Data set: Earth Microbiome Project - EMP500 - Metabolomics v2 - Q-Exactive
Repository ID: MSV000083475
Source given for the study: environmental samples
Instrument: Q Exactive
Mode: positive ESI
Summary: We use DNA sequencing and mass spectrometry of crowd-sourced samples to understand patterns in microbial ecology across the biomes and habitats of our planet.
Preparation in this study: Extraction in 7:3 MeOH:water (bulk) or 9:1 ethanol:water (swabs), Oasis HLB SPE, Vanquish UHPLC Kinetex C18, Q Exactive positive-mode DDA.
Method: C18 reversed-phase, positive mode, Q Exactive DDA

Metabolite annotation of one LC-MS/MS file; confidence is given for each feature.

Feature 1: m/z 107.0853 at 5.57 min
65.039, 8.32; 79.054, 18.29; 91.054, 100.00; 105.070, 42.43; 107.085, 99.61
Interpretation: Ion formula C8H11+; adduct and structure open.
Assigned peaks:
  107.085: precursor
  91.054: C7H7+ (CH4 lost)
  79.054: C6H7+ (C2H4 lost)
  65.039: C5H5+ (C3H6 lost)

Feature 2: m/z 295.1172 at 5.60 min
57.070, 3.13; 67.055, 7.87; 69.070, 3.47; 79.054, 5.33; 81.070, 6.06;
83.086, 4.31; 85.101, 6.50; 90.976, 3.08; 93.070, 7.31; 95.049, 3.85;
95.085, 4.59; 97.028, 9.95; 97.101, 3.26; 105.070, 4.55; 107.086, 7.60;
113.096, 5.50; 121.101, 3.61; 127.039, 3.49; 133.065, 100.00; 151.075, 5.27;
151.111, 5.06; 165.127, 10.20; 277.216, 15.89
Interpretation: Ion formula C15H19O6+; adduct and structure open.
Assigned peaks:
  165.127: C11H17O+
  151.111: C10H15O+
  151.075: C9H11O2+
  133.065: C9H9O+
  113.096: C7H13O+
  107.086: C8H11+
  105.070: C8H9+
  97.028: C5H5O2+
  95.085: C7H11+
  93.070: C7H9+
  85.101: C6H13+
  83.086: C6H11+
  81.070: C6H9+
  79.054: C6H7+
  67.055: C5H7+

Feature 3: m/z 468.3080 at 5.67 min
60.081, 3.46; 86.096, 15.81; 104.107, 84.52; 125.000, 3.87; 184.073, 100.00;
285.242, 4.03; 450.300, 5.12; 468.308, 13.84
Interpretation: [M+H]+ of LPC 14:0, C22H46NO7P (rule-based lipid annotation). The spectrum gives chain length, not branching or attachment site.
Assigned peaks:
  468.308: precursor
  285.242: C17H33O3+
  184.073: C5H15NO4P+
  104.107: C5H14NO+
  86.096: C5H12N+

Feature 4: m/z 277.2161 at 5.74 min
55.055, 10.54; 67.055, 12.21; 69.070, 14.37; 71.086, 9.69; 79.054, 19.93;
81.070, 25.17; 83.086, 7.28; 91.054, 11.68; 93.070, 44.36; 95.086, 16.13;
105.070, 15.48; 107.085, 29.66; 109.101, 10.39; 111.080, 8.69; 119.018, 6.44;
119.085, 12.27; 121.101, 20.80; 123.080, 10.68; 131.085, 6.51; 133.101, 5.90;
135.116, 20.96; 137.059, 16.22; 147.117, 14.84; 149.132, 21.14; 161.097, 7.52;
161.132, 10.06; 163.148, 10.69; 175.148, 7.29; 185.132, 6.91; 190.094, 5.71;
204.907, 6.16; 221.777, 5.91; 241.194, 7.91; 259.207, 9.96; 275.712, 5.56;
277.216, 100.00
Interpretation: Ion formula C18H29O2+; adduct and structure open.
Assigned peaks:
  277.216: precursor
  241.194: C18H25+ (2 H2O lost)
  175.148: C13H19+
  163.148: C12H19+
  161.132: C12H17+
  161.097: C11H13O+
  149.132: C11H17+
  147.117: C11H15+
  137.059: C8H9O2+
  135.116: C10H15+
  133.101: C10H13+
  131.085: C10H11+
  123.080: C8H11O+
  121.101: C9H13+
  119.085: C9H11+
  111.080: C7H11O+
  109.101: C8H13+
  107.085: C8H11+
  105.070: C8H9+
  95.086: C7H11+
  93.070: C7H9+
  91.054: C7H7+
  83.086: C6H11+
  81.070: C6H9+
  79.054: C6H7+
  71.086: C5H11+
  69.070: C5H9+
  67.055: C5H7+
  55.055: C4H7+

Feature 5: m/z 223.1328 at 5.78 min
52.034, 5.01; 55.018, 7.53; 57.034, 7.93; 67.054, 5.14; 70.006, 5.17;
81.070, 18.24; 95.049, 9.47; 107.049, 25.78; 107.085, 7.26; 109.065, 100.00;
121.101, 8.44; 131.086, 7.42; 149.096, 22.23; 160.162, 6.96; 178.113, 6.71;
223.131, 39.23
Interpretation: Ion formula C13H19O3+; adduct and structure open.
Chance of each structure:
  0.06 1-(5-(1-methoxypent-4-en-1-yl)furan-2-yl)propane-1,2-diol, C=CCCC(OC)c1ccc(C(O)C(C)O)o1 as [M+H-H2O]+
  0.04 (3,5-dihydroxy-1-adamantyl) propanoate, CCC(=O)OC12CC3CC(O)(CC(O)(C3)C1)C2 as [M+H-H2O]+
  0.04 C=C1C(=O)CC2C(OC(=O)CC)C1C2(C)C as [M+H]+ (in silico)
  0.86 something else
Assigned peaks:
  223.131: precursor
  149.096: C10H13O+ (C3H6O2 lost)
  131.086: C10H11+ (C3H8O3 lost)
  121.101: C9H13+
  109.065: C7H9O+
  107.085: C8H11+
  107.049: C7H7O+
  95.049: C6H7O+
  81.070: C6H9+
  67.054: C5H7+
  57.034: C3H5O+
  55.018: C3H3O+
